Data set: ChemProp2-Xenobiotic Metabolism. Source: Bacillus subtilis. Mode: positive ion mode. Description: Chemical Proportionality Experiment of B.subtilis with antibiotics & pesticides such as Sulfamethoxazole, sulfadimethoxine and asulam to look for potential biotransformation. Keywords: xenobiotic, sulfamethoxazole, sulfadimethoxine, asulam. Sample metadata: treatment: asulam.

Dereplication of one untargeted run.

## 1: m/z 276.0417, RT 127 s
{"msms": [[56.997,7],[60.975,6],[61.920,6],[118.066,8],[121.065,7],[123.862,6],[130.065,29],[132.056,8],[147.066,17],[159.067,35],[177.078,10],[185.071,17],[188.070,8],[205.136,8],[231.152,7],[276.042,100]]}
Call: Ion C10H11N3NaO3S+, likely [M+Na]+ of C10H11N3O3S; structure open. Class: Benzene and substituted derivatives. Another ion of the same compound would help confirm this. Confidence 0.93.
Annotated peaks: 276.042 = C10H11N3NaO3S+ (precursor); 177.078 = C10H11NO2+•; 159.067 = C8H10NNaO+•; 132.056 = C7H6N3+; 130.065 = C9H8N+; 121.065 = C8H9O+; 118.066 = C8H8N+; 60.975 = CHOS+; 56.997 = C2HO2+

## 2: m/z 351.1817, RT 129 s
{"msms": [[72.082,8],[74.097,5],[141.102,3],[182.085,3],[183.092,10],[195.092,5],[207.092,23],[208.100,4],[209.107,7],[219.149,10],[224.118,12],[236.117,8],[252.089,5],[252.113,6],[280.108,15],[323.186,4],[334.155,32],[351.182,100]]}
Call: Tentative composition C20H23N4O2+. Confidence 0.51.
Annotated peaks: 351.182 = C20H23N4O2+ (precursor); 334.155 = C20H20N3O2+ (NH3 lost); 280.108 = C16H14N3O2+ (C4H9N lost); 252.113 = C15H14N3O+ (C5H9NO lost); 224.118 = C14H14N3+; 219.149 = C13H19N2O+; 209.107 = C14H13N2+; 208.100 = C14H12N2+•; 207.092 = C14H11N2+; 195.092 = C13H11N2+; 183.092 = C12H11N2+; 182.085 = C12H10N2+•; 141.102 = C7H13N2O+; 74.097 = C4H12N+; 72.082 = C4H10N+

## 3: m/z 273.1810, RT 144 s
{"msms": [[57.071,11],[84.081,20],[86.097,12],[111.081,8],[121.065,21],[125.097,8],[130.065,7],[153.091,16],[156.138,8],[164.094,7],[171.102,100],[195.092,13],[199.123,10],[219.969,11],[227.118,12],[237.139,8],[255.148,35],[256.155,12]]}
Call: Tentative composition C13H25N2O4+. Confidence 0.81.
Annotated peaks: 256.155 = C13H22NO4+ (NH3 lost); 255.148 = C13H21NO4+•; 171.102 = C9H15O3+; 156.138 = C9H18NO+; 153.091 = C9H13O2+; 130.065 = C9H8N+; 125.097 = C8H13O+; 121.065 = C8H9O+; 111.081 = C7H11O+; 86.097 = C5H12N+; 84.081 = C5H10N+; 57.071 = C4H9+

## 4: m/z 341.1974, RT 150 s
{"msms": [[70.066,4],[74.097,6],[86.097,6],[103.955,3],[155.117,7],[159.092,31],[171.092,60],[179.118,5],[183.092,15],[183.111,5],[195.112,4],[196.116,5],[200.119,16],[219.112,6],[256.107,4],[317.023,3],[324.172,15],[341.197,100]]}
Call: Ion C19H25N4O2+, likely [M+H]+ of C19H24N4O2; structure open. Confidence 0.85.
Annotated peaks: 341.197 = C19H25N4O2+ (precursor); 324.172 = C19H22N3O2+ (NH3 lost); 219.112 = C12H15N2O2+; 200.119 = C12H14N3+; 195.112 = C10H15N2O2+; 183.092 = C12H11N2+; 179.118 = C10H15N2O+; 171.092 = C11H11N2+; 159.092 = C10H11N2+; 155.117 = C8H15N2O+; 86.097 = C5H12N+; 74.097 = C4H12N+; 70.066 = C4H8N+

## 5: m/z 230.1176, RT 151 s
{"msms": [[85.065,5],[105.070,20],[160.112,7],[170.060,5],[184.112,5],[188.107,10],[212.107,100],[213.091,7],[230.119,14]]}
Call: Ion C14H16NO2+, likely [M+H]+ of C14H15NO2; structure open. Confidence 0.86.
Structure candidates for C14H15NO2 [M+H]+, most likely first: 0.06 1-(1H-indol-3-yl)-4-methylpentane-1,2-dione, CC(C)CC(=O)C(=O)c1c[nH]c2ccccc12; 0.04 C#Cc1ccccc1NC(=O)CCCC(C)=O (in silico); 0.90 none of these
Annotated peaks: 230.119 = C14H16NO2+ (precursor); 213.091 = C14H13O2+ (NH3 lost); 212.107 = C14H14NO+ (H2O lost); 188.107 = C12H14NO+ (C2H2O lost); 184.112 = C13H14N+ (CH2O2 lost); 170.060 = C11H8NO+ (C3H8O lost); 160.112 = C11H14N+ (C3H2O2 lost); 105.070 = C8H9+; 85.065 = C5H9O+

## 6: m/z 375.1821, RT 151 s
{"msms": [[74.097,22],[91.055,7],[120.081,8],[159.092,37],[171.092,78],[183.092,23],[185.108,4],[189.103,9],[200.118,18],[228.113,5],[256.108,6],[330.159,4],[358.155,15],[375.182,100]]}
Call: Ion C22H23N4O2+, likely [M+H]+ of C22H22N4O2; structure open. Confidence 0.91.
Annotated peaks: 375.182 = C22H23N4O2+ (precursor); 358.155 = C22H20N3O2+ (NH3 lost); 256.108 = C14H14N3O2+; 228.113 = C13H14N3O+; 200.118 = C12H14N3+; 189.103 = C11H13N2O+; 185.108 = C12H13N2+; 183.092 = C12H11N2+; 171.092 = C11H11N2+; 159.092 = C10H11N2+; 120.081 = C8H10N+; 91.055 = C7H7+; 74.097 = C4H12N+

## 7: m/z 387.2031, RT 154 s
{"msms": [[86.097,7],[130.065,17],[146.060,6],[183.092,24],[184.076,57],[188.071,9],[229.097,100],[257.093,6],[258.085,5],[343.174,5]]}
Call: C20H27N4O4+ fits the precursor and fragments; [M+H]+ of C20H26N4O4. Structure not assigned.
Annotated peaks: 257.093 = C14H13N2O3+; 229.097 = C13H13N2O2+; 188.071 = C11H10NO2+; 184.076 = C12H10NO+; 183.092 = C12H11N2+; 146.060 = C9H8NO+; 130.065 = C9H8N+; 86.097 = C5H12N+

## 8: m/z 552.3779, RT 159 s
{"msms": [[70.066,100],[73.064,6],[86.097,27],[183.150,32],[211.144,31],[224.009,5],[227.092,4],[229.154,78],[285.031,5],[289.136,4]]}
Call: Composition C28H50N5O6+; not identified further. Class: Carboxylic acids and derivatives. Confidence 1.00.
Annotated peaks: 229.154 = C11H21N2O3+; 227.092 = C11H15O5+; 211.144 = C11H19N2O2+; 183.150 = C10H19N2O+; 86.097 = C5H12N+; 70.066 = C4H8N+

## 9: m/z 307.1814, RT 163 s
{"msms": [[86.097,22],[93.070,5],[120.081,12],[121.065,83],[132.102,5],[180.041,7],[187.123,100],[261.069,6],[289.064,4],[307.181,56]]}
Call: Composition C20H23N2O+; not identified further. Confidence 0.99.
Annotated peaks: 307.181 = C20H23N2O+ (precursor); 187.123 = C12H15N2+; 121.065 = C8H9O+; 120.081 = C8H10N+; 93.070 = C7H9+; 86.097 = C5H12N+

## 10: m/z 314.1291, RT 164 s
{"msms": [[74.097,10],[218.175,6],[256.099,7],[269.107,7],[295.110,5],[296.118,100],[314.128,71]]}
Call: Ion C20H16N3O+, likely [M+H]+ of C20H15N3O; structure open. Confidence 0.91.
Annotated peaks: 314.128 = C20H16N3O+ (precursor); 296.118 = C20H14N3+ (H2O lost)

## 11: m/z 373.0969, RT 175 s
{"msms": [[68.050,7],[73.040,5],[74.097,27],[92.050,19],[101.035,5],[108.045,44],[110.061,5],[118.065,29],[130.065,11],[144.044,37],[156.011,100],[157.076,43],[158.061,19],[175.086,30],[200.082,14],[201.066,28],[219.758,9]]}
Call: Ion C17H17N4O4S+, likely [M+H]+ of C17H16N4O4S; structure open. Confidence 0.98.
Annotated peaks: 200.082 = C11H10N3O+; 175.086 = C10H11N2O+; 158.061 = C10H8NO+; 157.076 = C10H9N2+; 156.011 = C6H6NO2S+; 144.044 = C9H6NO+; 130.065 = C9H8N+; 118.065 = C8H8N+; 110.061 = C6H8NO+; 108.045 = C6H6NO+; 101.035 = C3H5N2O2+; 92.050 = C6H6N+; 73.040 = C2H5N2O+; 68.050 = C4H6N+

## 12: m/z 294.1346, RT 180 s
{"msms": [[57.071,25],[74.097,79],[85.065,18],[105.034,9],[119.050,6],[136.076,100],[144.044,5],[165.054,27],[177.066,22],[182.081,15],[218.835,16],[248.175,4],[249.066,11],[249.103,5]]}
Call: Ion C15H20NO5+, likely [M+H]+ of C15H19NO5; structure open. Confidence 0.97.
Annotated peaks: 182.081 = C9H12NO3+; 165.054 = C9H9O3+; 144.044 = C9H6NO+; 136.076 = C8H10NO+; 119.050 = C8H7O+; 105.034 = C7H5O+; 85.065 = C5H9O+; 74.097 = C4H12N+; 57.071 = C4H9+

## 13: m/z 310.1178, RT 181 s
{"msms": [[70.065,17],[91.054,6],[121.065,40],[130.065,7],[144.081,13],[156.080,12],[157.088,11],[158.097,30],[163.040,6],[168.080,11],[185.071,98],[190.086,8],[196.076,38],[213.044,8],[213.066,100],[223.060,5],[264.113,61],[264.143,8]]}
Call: Ion C17H16N3O3+, likely [M+H]+ of C17H15N3O3; structure open. Confidence 0.95.
Structure candidates for C17H15N3O3 [M+H]+, most likely first: 0.41 O=C(O)C1CCCN1C(=O)c1cc2c(cn1)[nH]c1ccccc12; 0.59 none of these
Annotated peaks: 264.113 = C16H14N3O+ (CH2O2 lost); 213.066 = C12H9N2O2+ (C5H7NO lost); 196.076 = C13H10NO+; 190.086 = C11H12NO2+; 185.071 = C11H9N2O+; 168.080 = C12H10N+; 163.040 = C9H7O3+; 158.097 = C11H12N+; 157.088 = C11H11N+•; 144.081 = C10H10N+; 130.065 = C9H8N+; 121.065 = C8H9O+; 91.054 = C7H7+; 70.065 = C4H8N+

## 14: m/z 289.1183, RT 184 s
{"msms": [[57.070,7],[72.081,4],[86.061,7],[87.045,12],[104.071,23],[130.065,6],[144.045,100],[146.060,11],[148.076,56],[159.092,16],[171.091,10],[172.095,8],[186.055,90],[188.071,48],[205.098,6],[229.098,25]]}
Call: Ion C15H17N2O4+, likely [M+H]+ of C15H16N2O4; structure open. Confidence 0.98.
Annotated peaks: 229.098 = C13H13N2O2+ (C2H4O2 lost); 205.098 = C11H13N2O2+ (C4H4O2 lost); 188.071 = C11H10NO2+; 186.055 = C11H8NO2+; 171.091 = C11H11N2+; 159.092 = C10H11N2+; 148.076 = C9H10NO+; 146.060 = C9H8NO+; 144.045 = C9H6NO+; 130.065 = C9H8N+; 104.071 = C4H10NO2+; 87.045 = C4H7O2+; 86.061 = C4H8NO+; 72.081 = C4H10N+; 57.070 = C4H9+

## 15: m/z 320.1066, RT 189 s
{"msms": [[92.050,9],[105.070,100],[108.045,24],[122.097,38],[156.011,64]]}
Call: Ion C15H18N3O3S+, likely [M+H]+ of C15H17N3O3S; structure open. Class: Benzene and substituted derivatives. Confidence 1.00.
Structure candidates for C15H17N3O3S [M+H]+, most likely first: 0.23 Nc1ccc(S(=O)(=O)NC(=O)NCCc2ccccc2)cc1 (in silico); 0.77 none of these
Annotated peaks: 156.011 = C6H6NO2S+; 122.097 = C8H12N+; 108.045 = C6H6NO+; 105.070 = C8H9+; 92.050 = C6H6N+

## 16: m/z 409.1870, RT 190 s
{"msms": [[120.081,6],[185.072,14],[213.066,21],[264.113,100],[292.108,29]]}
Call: Ion C22H25N4O4+, likely [M+H]+ of C22H24N4O4; structure open. Class: Carboxylic acids and derivatives. Confidence 0.99.
Annotated peaks: 292.108 = C17H14N3O2+; 264.113 = C16H14N3O+; 213.066 = C12H9N2O2+; 185.072 = C11H9N2O+; 120.081 = C8H10N+

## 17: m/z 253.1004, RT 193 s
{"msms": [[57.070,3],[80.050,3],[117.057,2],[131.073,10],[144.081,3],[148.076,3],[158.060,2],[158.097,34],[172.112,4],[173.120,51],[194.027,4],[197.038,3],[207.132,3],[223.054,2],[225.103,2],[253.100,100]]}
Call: Ion C12H17N2O2S+, likely [M+H]+ of C12H16N2O2S; structure open. Confidence 0.94.
Annotated peaks: 253.100 = C12H17N2O2S+ (precursor); 223.054 = C10H11N2O2S+ (C2H6 lost); 197.038 = C8H9N2O2S+ (C4H8 lost); 194.027 = C9H8NO2S+ (C3H9N lost); 173.120 = C12H15N+•; 172.112 = C12H14N+ (H3NO2S lost); 158.097 = C11H12N+ (CH5NO2S lost); 158.060 = C10H8NO+ (C2H9NOS lost); 148.076 = C9H10NO+; 144.081 = C10H10N+; 131.073 = C9H9N+•; 80.050 = C5H6N+; 57.070 = C4H9+

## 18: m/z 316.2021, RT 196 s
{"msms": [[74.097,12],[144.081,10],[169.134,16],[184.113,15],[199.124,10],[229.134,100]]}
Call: C18H26N3O2+ fits the precursor and fragments; [M+H]+ of C18H25N3O2. Structure not assigned.
Annotated peaks: 229.134 = C14H17N2O+ (C4H9NO lost); 199.124 = C13H15N2+; 184.113 = C13H14N+; 169.134 = C9H17N2O+; 144.081 = C10H10N+; 74.097 = C4H12N+

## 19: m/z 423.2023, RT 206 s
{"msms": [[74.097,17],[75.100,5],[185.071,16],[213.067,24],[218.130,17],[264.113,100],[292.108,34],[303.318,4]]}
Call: Ion C23H27N4O4+, likely [M+H]+ of C23H26N4O4; structure open. Class: Carboxylic acids and derivatives. Confidence 0.97.
Annotated peaks: 292.108 = C17H14N3O2+; 264.113 = C16H14N3O+; 218.130 = C12H16N3O+; 213.067 = C12H9N2O2+; 185.071 = C11H9N2O+; 74.097 = C4H12N+

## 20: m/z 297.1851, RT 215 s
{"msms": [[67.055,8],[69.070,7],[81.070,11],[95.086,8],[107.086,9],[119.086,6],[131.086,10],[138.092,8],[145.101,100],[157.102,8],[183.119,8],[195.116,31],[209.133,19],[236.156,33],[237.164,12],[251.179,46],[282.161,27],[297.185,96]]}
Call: Composition C20H25O2+; not identified further. Class: Prenol lipids. Confidence 1.00.
Annotated peaks: 297.185 = C20H25O2+ (precursor); 251.179 = C19H23+ (CH2O2 lost); 237.164 = C18H21+ (C2H4O2 lost); 236.156 = C18H20+•; 209.133 = C16H17+ (C4H8O2 lost); 157.102 = C12H13+; 145.101 = C11H13+; 131.086 = C10H11+; 119.086 = C9H11+; 107.086 = C8H11+; 95.086 = C7H11+; 81.070 = C6H9+; 69.070 = C5H9+; 67.055 = C5H7+

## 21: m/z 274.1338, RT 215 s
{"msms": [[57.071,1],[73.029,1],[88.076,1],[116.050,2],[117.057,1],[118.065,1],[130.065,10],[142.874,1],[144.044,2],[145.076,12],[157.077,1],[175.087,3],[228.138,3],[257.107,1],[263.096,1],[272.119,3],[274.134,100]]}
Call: Ion C18H16N3+, likely [M+H]+ of C18H15N3; structure open. Confidence 0.94.
Structure candidates for C18H15N3 [M+H]+, most likely first: 0.15 Cc1nc(Cc2c[nH]c3ccccc23)nc2ccccc12 (in silico); 0.06 2-(indol-1-ylmethyl)-4-methylquinazoline, Cc1nc(Cn2ccc3ccccc32)nc2ccccc12; 0.79 none of these
Annotated peaks: 274.134 = C18H16N3+ (precursor); 257.107 = C18H13N2+ (NH3 lost); 157.077 = C10H9N2+; 145.076 = C9H9N2+; 130.065 = C9H8N+; 118.065 = C8H8N+; 116.050 = C8H6N+; 57.071 = C4H9+

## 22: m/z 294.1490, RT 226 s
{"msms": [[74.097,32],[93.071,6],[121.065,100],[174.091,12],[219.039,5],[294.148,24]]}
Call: Composition C19H20NO2+; not identified further. Confidence 0.99.
Annotated peaks: 294.148 = C19H20NO2+ (precursor); 174.091 = C11H12NO+; 121.065 = C8H9O+; 93.071 = C7H9+; 74.097 = C4H12N+

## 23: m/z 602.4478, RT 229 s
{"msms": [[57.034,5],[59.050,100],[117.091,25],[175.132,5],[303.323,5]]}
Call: Ion C29H64NO11+, likely [M+NH4]+ of C29H60O11; structure open. Class: Organooxygen compounds. Confidence 0.91.
Structure candidates for C29H60O11 [M+NH4]+, most likely first: 0.13 CC(O)COC(C)COC(C)COC(C)COC(C)COC(C)COC(C)COC(C)COC(C)COCCO (in silico); 0.09 CC(CO)OCC(C)OCC(C)OCC(C)OCC(C)OCC(C)OCC(C)OCC(C)OCC(C)OCCO (in silico); 0.04 CCOCC(O)COC(C)COC(C)COC(C)COC(C)COC(C)COC(C)COC(C)COC(C)CO; 0.74 none of these
Annotated peaks: 175.132 = C9H19O3+; 117.091 = C6H13O2+; 59.050 = C3H7O+; 57.034 = C3H5O+

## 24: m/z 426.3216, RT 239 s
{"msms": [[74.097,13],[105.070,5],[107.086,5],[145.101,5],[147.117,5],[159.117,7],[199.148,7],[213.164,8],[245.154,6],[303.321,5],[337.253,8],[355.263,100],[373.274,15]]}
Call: Composition C24H44NO5+; not identified further. Class: Steroids and steroid derivatives. Confidence 1.00.
Annotated peaks: 373.274 = C24H37O3+ (2 H2O + NH3 lost); 355.263 = C24H35O2+ (H9NO3 lost); 337.253 = C24H33O+ (H11NO4 lost); 213.164 = C16H21+; 199.148 = C15H19+; 159.117 = C12H15+; 147.117 = C11H15+; 145.101 = C11H13+; 107.086 = C8H11+; 105.070 = C8H9+

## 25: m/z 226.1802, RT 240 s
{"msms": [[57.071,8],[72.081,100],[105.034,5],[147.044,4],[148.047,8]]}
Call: Composition C13H24NO2+; not identified further. Confidence 1.00.
Annotated peaks: 105.034 = C7H5O+; 72.081 = C4H10N+; 57.071 = C4H9+

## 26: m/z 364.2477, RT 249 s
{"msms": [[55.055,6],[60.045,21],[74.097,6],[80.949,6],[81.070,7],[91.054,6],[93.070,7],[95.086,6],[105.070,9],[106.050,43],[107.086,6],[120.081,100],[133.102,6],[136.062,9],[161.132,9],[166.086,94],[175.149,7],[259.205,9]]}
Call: Ion C21H34NO4+, likely [M+H]+ of C21H33NO4; structure open. Confidence 0.94.
Structure candidates for C21H33NO4 [M+H]+, most likely first: 0.08 2-(12-hydroxydodecanoylamino)-3-phenylpropanoic acid, O=C(CCCCCCCCCCCO)NC(Cc1ccccc1)C(=O)O; 0.92 none of these
Annotated peaks: 259.205 = C18H27O+; 175.149 = C13H19+; 166.086 = C9H12NO2+; 161.132 = C12H17+; 133.102 = C10H13+; 120.081 = C8H10N+; 107.086 = C8H11+; 106.050 = C3H8NO3+; 105.070 = C8H9+; 95.086 = C7H11+; 93.070 = C7H9+; 91.054 = C7H7+; 81.070 = C6H9+; 74.097 = C4H12N+; 60.045 = C2H6NO+; 55.055 = C4H7+

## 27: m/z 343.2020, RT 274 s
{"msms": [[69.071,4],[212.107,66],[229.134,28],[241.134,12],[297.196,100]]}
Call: Tentative composition C20H27N2O3+. Confidence 0.52.
Annotated peaks: 297.196 = C19H25N2O+ (CH2O2 lost); 241.134 = C15H17N2O+; 229.134 = C14H17N2O+; 212.107 = C14H14NO+; 69.071 = C5H9+

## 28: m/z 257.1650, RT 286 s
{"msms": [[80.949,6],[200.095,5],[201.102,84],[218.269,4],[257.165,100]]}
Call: Ion C16H21N2O+, likely [M+H]+ of C16H20N2O; structure open. Confidence 0.85.
Annotated peaks: 257.165 = C16H21N2O+ (precursor); 201.102 = C12H13N2O+ (C4H8 lost)

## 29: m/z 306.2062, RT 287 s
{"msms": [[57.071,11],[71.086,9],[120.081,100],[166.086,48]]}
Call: Ion C18H28NO3+, likely [M+H]+ of C18H27NO3; structure open. Class: Carboxylic acids and derivatives. Confidence 1.00.
Structure candidates for C18H27NO3 [M+H]+, most likely first: 0.29 Phe-C9:0, CCCCCCCCC(=O)NC(Cc1ccccc1)C(=O)O; 0.71 none of these
Annotated peaks: 166.086 = C9H12NO2+; 120.081 = C8H10N+; 71.086 = C5H11+; 57.071 = C4H9+
